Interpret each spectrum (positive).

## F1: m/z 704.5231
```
[704.5211, 17] (C38H75NO8P+ (precursor))
[563.5017, 41]
[184.0739, 100] (C5H15NO4P+)
[109.1013, 9] (C8H13+)
[95.0864, 11] (C7H11+)
[85.1011, 5] (C6H13+)
```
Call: Composition C38H75NO8P+; not identified further. (p = 0.99). Eluted at 16.4 min.

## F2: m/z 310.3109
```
[310.3099, 100] (C20H40NO+ (precursor))
[275.2739, 12] (C20H35+ loss of H2O + NH3)
[149.1327, 4] (C11H17+)
[135.1174, 7] (C10H15+)
[121.1018, 6] (C9H13+)
[109.1013, 7] (C8H13+)
[97.1014, 14] (C7H13+)
[95.0857, 12] (C7H11+)
[83.0858, 20] (C6H11+)
[69.0700, 7] (C5H9+)
```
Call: Composition C20H40NO+; not identified further. (p = 1.00). Eluted at 16.3 min.

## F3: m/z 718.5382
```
[718.5369, 45] (C39H77NO8P+ (precursor))
[577.5185, 100] (C37H69O4+)
[575.5013, 11]
[282.2791, 9] (C18H36NO+)
[265.2524, 14] (C18H33O+)
[239.2375, 12] (C16H31O+)
[184.0740, 29] (C5H15NO4P+)
[165.1652, 3]
[135.1169, 11] (C10H15+)
[123.1171, 12] (C9H15+)
[111.1173, 7] (C8H15+)
[109.1013, 25] (C8H13+)
[97.1012, 19] (C7H13+)
[95.0858, 36] (C7H11+)
[85.1014, 15] (C6H13+)
[81.0699, 21] (C6H9+)
[71.0859, 8] (C5H11+)
```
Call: Composition C39H77NO8P+; not identified further. (p = 1.00). Eluted at 16.7 min.

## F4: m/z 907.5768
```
[907.5760, 21] (C42H89N2O14P2+ (precursor))
[454.2919, 100]
[436.2825, 5] (C21H43NO6P+)
[393.2399, 6]
[313.2735, 91] (C19H37O3+)
[282.2791, 6] (C18H36NO+)
[216.0633, 6] (C5H15NO6P+)
[155.0105, 3]
```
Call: Composition C42H89N2O14P2+; not identified further. (p = 0.99). Eluted at 11.6 min.

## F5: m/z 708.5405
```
[708.5408, 51] (C41H74NO8+ (precursor))
[180.0863, 11] (C6H14NO5+)
[162.0763, 100] (C6H12NO4+)
[84.0442, 5] (C4H6NO+)
```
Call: Composition C41H74NO8+; not identified further. Class: Prenol lipids. (p = 1.00). Eluted at 14.5 min.

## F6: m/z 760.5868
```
[760.5817, 3] (C42H83NO8P+ (precursor))
[185.0767, 12]
[184.0739, 100] (C5H15NO4P+)
[125.0002, 8] (C2H6O4P+)
[86.0967, 11] (C5H12N+)
```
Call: Fragments are those of a phosphatidylcholine. Mass fits PC 34:1, C42H82NO8P, as [M+H]+. Sum composition; the individual chains are not resolved. Eluted at 16.4 min.

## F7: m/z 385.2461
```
[385.2454, 100] (C19H37N4S2+ (precursor))
[273.1207, 37] (C11H21N4S2+)
[160.9952, 98]
[118.9733, 16] (C2H3N2S2+)
[102.0123, 83]
[77.0169, 4]
```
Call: Likely formula C19H36N4S2 ([M+H]+, ion C19H37N4S2+). (p = 0.96). Eluted at 18.1 min.
Chance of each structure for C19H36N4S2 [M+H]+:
- 4,6-bis(octylsulfanyl)-1,3,5-triazin-2-amine, CCCCCCCCSc1nc(N)nc(SCCCCCCCC)n1 (0.27)
- 6-(dioctylamino)-1H-1,3,5-triazine-2,4-dithione, CCCCCCCCN(CCCCCCCC)c1nc(=S)[nH]c(=S)[nH]1 (0.15)
- none of these (0.58)

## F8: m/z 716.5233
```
[716.5206, 46] (C39H75NO8P+ (precursor))
[575.5023, 100] (C37H67O4+)
[311.2581, 7] (C19H35O3+)
[280.2639, 14] (C18H34NO+)
[265.2526, 12] (C18H33O+)
[237.2213, 15] (C16H29O+)
[149.1327, 10] (C11H17+)
[137.1324, 7] (C10H17+)
[135.1169, 20] (C10H15+)
[123.1167, 10] (C9H15+)
[121.1012, 19] (C9H13+)
[111.1172, 10] (C8H15+)
[109.1013, 17] (C8H13+)
[97.1014, 18] (C7H13+)
[95.0857, 31] (C7H11+)
[83.0858, 19] (C6H11+)
[81.0701, 21] (C6H9+)
[69.0698, 7] (C5H9+)
```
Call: [M+H]+ of PE 34:2, C39H74NO8P (rule-based lipid annotation). Eluted at 22.6 min.

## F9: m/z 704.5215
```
[704.5213, 15] (C38H75NO8P+ (precursor))
[563.5024, 39] (C36H67O4+)
[184.0733, 100] (C5H15NO4P+)
[86.0972, 7] (C5H12N+)
[81.0697, 4] (C6H9+)
```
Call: Composition C38H75NO8P+; not identified further. (p = 1.00). Eluted at 15.5 min.

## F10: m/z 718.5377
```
[718.5372, 51] (C39H77NO8P+ (precursor))
[577.5176, 100] (C37H69O4+)
[575.5049, 16] (C37H67O4+)
[265.2540, 17]
[239.2377, 14] (C16H31O+)
[184.0733, 40] (C5H15NO4P+)
[165.1637, 4]
[149.1331, 7] (C11H17+)
[123.1166, 15] (C9H15+)
[111.1170, 8] (C8H15+)
[109.1016, 30] (C8H13+)
[97.1013, 20] (C7H13+)
[95.0858, 38] (C7H11+)
[83.0859, 25] (C6H11+)
[71.0858, 10] (C5H11+)
```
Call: Composition C39H77NO8P+; not identified further. (p = 1.00). Eluted at 16.2 min.

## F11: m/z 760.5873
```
[760.5870, 8] (C42H83NO8P+ (precursor))
[203.1791, 4]
[197.0811, 56] (C10H13O4+)
[184.0737, 100] (C5H15NO4P+)
[161.1328, 5] (C12H17+)
[149.1319, 6] (C11H17+)
[135.1170, 9] (C10H15+)
[121.1015, 8] (C9H13+)
[109.1017, 11] (C8H13+)
[95.0857, 11] (C7H11+)
[81.0704, 9] (C6H9+)
```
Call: Fragments are those of a phosphatidylcholine. Mass fits PC 34:1, C42H82NO8P, as [M+H]+. Only the total of carbons and double bonds is known. Eluted at 22.0 min.

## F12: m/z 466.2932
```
[466.2922, 31] (C22H45NO7P+ (precursor))
[448.2815, 11] (C22H43NO6P+ loss of H2O)
[325.2736, 100] (C20H37O3+)
[294.2792, 17] (C19H36NO+)
[216.0638, 6] (C5H15NO6P+)
[155.0100, 8] (C3H8O5P+)
[135.1170, 6] (C10H15+)
[121.1010, 6] (C9H13+)
[109.1015, 5] (C8H13+)
[98.9841, 11] (H4O4P+)
[95.0855, 12] (C7H11+)
[83.0856, 12] (C6H11+)
[69.0701, 5] (C5H9+)
```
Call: Fragments are those of a lysophosphatidylethanolamine. Mass fits LPE 17:1, C22H44NO7P, as [M+H]+. Eluted at 11.4 min.

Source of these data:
Organism or sample type: Mus musculus
MS platform: impact II
Preparation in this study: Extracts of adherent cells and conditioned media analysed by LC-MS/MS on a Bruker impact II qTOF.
Material: cells
Treatment: exposed to B. thailandensis
Dose: MOI 200
Time: 0 h post exposure
Strain: RAW264.7
Project: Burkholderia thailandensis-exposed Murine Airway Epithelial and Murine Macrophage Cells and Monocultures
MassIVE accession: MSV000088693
